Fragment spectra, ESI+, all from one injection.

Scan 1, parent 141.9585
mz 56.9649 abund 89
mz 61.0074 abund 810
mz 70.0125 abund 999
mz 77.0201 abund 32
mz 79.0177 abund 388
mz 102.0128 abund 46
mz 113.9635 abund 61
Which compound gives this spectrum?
No confident match or formula. Retention 888 s.

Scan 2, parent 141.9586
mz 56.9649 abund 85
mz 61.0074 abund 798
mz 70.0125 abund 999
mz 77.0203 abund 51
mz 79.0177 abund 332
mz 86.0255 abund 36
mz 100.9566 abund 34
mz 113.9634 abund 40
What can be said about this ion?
Not annotated. Retention 867 s.

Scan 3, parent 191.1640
mz 57.0700 abund 80 (C4H9+)
mz 59.0493 abund 999 (C3H7O+)
mz 73.0647 abund 164 (C4H9O+)
mz 108.9043 abund 334
mz 110.0086 abund 92
mz 117.0369 abund 84
mz 149.0234 abund 130
mz 149.9309 abund 154
mz 150.0262 abund 86
Best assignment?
C10H23O3+; most likely C10H22O3 as [M+H]+. No structure assigned. Class: Organooxygen compounds. Confidence 0.96. Retention 849 s.
Possible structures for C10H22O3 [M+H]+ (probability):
  1-(1-butoxypropan-2-yloxy)propan-2-ol, CCCCOCC(C)OCC(C)O 0.17
  3-(3-butoxypropoxy)propan-1-ol, CCCCOCCCOCCCO (in silico) 0.03
  not listed 0.80

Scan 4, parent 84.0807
mz 53.0023 abund 69
mz 55.0544 abund 66 (C4H7+)
mz 56.0496 abund 255 (C3H6N+)
mz 57.0701 abund 55 (C4H9+)
mz 67.0165 abund 72
mz 67.0543 abund 53 (C5H7+)
mz 84.0807 abund 999 (precursor)
Best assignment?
Ion formula C5H10N+; adduct and structure open. Confidence 1.00. Retention 890 s.
Possible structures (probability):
  Isovaleramide, CC(C)CC(N)=O as [M+H-H2O]+ 0.13
  1,2,3,6-Tetrahydropyridine, C1=CCNCC1 as [M+H]+ 0.04
  N-Butylformamide, CCCCNC=O as [M+H-H2O]+ 0.03
  not listed 0.80

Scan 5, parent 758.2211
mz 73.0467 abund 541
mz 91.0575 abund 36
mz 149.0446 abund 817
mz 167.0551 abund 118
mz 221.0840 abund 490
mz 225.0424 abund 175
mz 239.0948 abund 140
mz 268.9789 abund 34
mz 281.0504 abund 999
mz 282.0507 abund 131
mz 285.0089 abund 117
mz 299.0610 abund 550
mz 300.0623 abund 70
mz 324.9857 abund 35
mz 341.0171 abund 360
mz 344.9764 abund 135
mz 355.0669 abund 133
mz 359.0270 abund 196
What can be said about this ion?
Unassigned. Retention 863 s.

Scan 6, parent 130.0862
mz 73.0647 abund 70 (C4H9O+)
mz 75.0260 abund 293
mz 79.8802 abund 33
mz 84.0808 abund 999 (C5H10N+)
mz 88.1120 abund 86
mz 89.0596 abund 173 (C4H9O2+)
mz 112.9669 abund 318
mz 113.9637 abund 495
mz 130.0863 abund 611 (precursor)
What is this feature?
C6H12NO2+; most likely C6H11NO2 as [M+H]+. No structure assigned. Confidence 0.93. Retention 847 s.
Possible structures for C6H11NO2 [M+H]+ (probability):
  Pipecolic acid, O=C(O)C1CCCCN1 0.11
  cycloleucine, NC1(C(=O)O)CCCC1 0.04
  not listed 0.85

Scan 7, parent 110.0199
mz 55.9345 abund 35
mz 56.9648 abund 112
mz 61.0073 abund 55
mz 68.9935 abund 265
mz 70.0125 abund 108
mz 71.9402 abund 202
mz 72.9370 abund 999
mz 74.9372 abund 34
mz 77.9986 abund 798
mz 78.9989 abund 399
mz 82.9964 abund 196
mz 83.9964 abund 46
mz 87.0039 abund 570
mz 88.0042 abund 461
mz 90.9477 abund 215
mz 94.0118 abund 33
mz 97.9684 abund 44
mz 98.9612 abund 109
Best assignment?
Unassigned. Retention 862 s.

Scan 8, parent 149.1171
mz 59.0494 abund 485 (C3H7O+)
mz 73.0647 abund 999 (C4H9O+)
mz 121.0284 abund 125
What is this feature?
C7H17O3+; most likely C7H16O3 as [M+H]+. No structure assigned. Class: Organooxygen compounds. Confidence 0.98. Retention 836 s.
Possible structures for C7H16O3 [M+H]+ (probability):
  1-(1-methoxypropan-2-yloxy)propan-2-ol, COCC(C)OCC(C)O 0.21
  2-(2-methoxypropoxy)propan-1-ol, COC(C)COC(C)CO 0.03
  not listed 0.76

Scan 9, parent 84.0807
mz 55.0543 abund 98 (C4H7+)
mz 56.0495 abund 205 (C3H6N+)
mz 56.9648 abund 49
mz 56.9696 abund 44
mz 67.0166 abund 69
mz 84.0806 abund 999 (precursor)
Which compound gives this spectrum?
C5H10N+; most likely C5H9N as [M+H]+. No structure assigned. Confidence 0.91. Retention 900 s.
Possible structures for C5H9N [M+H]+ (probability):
  Pentanenitrile, CCCCC#N 0.38
  2-methyl-1-azabicyclo[1.1.1]pentane, CC1C2CN1C2 0.15
  1-methyl-1-azaspiro[2.2]pentane, CN1CC12CC2 0.09
  not listed 0.38

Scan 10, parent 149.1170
mz 59.0494 abund 501 (C3H7O+)
mz 73.0120 abund 34
mz 73.0648 abund 999 (C4H9O+)
mz 74.0679 abund 30
mz 82.0174 abund 61
mz 87.0278 abund 123
mz 89.9399 abund 59
mz 91.0227 abund 50
mz 96.0331 abund 246
mz 104.0084 abund 76
mz 105.0330 abund 35
mz 105.0390 abund 135
mz 113.9638 abund 44
mz 121.0284 abund 134
mz 122.0191 abund 77
mz 130.9665 abund 111
mz 132.0036 abund 240
mz 145.0171 abund 87
Which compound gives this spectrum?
C7H17O3+; most likely C7H16O3 as [M+H]+. No structure assigned. Class: Organooxygen compounds. Confidence 0.95. Retention 893 s.
Possible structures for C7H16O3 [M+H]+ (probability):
  1-(1-methoxypropan-2-yloxy)propan-2-ol, COCC(C)OCC(C)O 0.08
  2-(2-methoxypropoxy)propan-1-ol, COC(C)COC(C)CO 0.03
  1-(2-methoxypropoxy)propan-2-ol, COC(C)COCC(C)O 0.03
  not listed 0.86

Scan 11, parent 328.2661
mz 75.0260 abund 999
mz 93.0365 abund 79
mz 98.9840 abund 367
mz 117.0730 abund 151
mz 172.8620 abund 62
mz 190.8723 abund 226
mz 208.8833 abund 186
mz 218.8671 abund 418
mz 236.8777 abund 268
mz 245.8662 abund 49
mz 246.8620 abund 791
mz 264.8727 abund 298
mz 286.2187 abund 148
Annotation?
Unknown. Retention 885 s.

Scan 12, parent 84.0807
mz 53.0023 abund 88
mz 56.0496 abund 199 (C3H6N+)
mz 67.0165 abund 53
mz 84.0806 abund 999 (precursor)
Best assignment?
Ion formula C5H10N+; adduct and structure open. Confidence 1.00. Retention 879 s.
Possible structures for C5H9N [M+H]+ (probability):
  Pentanenitrile, CCCCC#N 0.08
  2-Methylbutyronitrile, CCC(C)C#N 0.04
  1-methyl-1-azaspiro[2.2]pentane, CN1CC12CC2 0.03
  not listed 0.85

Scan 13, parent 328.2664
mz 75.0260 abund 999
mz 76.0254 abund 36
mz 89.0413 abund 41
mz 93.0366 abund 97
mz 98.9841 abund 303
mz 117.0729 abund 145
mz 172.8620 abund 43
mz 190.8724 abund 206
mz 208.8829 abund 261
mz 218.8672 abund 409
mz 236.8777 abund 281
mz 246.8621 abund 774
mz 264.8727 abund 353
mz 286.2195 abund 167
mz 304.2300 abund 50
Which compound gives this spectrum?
Unassigned. Retention 875 s.

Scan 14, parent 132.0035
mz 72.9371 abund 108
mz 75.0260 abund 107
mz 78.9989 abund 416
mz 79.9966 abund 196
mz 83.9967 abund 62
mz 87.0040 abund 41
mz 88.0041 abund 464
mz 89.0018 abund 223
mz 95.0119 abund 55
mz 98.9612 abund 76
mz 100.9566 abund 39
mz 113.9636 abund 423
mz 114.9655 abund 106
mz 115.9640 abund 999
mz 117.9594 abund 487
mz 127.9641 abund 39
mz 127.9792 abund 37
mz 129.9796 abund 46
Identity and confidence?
Unknown. Retention 868 s.

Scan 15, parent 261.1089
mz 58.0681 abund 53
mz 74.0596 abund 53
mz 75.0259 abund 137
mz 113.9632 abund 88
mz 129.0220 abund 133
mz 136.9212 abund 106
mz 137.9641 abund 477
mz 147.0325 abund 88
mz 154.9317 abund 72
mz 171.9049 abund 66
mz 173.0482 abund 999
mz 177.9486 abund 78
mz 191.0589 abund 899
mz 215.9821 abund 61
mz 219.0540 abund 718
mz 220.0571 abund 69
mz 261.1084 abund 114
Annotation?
Unknown. Retention 874 s.

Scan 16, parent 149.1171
mz 59.0493 abund 507 (C3H7O+)
mz 73.0120 abund 40
mz 73.0647 abund 999 (C4H9O+)
mz 74.0679 abund 35
mz 82.0174 abund 93
mz 87.0277 abund 127
mz 89.9396 abund 41
mz 91.0227 abund 55
mz 96.0330 abund 352
mz 104.0086 abund 78
mz 105.0388 abund 192
mz 105.9630 abund 32
mz 113.9633 abund 72
mz 121.0283 abund 173
mz 122.0190 abund 56
mz 130.9662 abund 70
mz 132.0035 abund 222
mz 145.0170 abund 104
What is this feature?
C7H17O3+; most likely C7H16O3 as [M+H]+. No structure assigned. Class: Organooxygen compounds. Confidence 0.95. Retention 882 s.
Possible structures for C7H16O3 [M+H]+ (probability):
  1-(1-methoxypropan-2-yloxy)propan-2-ol, COCC(C)OCC(C)O 0.08
  2-(2-methoxypropoxy)propan-1-ol, COC(C)COC(C)CO 0.03
  1-(2-methoxypropoxy)propan-2-ol, COC(C)COCC(C)O 0.03
  not listed 0.86

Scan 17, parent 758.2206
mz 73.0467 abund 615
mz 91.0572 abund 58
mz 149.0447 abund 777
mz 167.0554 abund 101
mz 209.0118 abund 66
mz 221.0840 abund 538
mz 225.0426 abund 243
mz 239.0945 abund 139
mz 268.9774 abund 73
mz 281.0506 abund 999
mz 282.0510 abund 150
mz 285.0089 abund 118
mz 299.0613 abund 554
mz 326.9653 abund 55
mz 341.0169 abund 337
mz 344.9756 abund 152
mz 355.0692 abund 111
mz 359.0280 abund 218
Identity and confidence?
No annotation. Retention 835 s.

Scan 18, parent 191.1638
mz 57.0699 abund 72 (C4H9+)
mz 57.8884 abund 48
mz 59.0494 abund 999 (C3H7O+)
mz 70.9533 abund 47
mz 73.0647 abund 89 (C4H9O+)
mz 86.9666 abund 50
mz 101.0594 abund 131 (C5H9O2+)
mz 117.0366 abund 91
mz 122.9232 abund 65
mz 149.0228 abund 98
mz 149.9312 abund 60
mz 150.0272 abund 77
mz 170.1901 abund 55
What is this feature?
C10H23O3+; most likely C10H22O3 as [M+H]+. No structure assigned. Class: Organooxygen compounds. Confidence 0.95. Retention 838 s.
Possible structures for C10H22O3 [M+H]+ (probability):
  1-(1-butoxypropan-2-yloxy)propan-2-ol, CCCCOCC(C)OCC(C)O 0.17
  3-(3-butoxypropoxy)propan-1-ol, CCCCOCCCOCCCO (in silico) 0.03
  not listed 0.80

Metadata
The study covers: Aspergillaceae sp., Meruliaceae sp.
Instrument: Q Exactive Plus
Extract: 50/50 methanol/water
Material: unwetted wood shavings
Dataset: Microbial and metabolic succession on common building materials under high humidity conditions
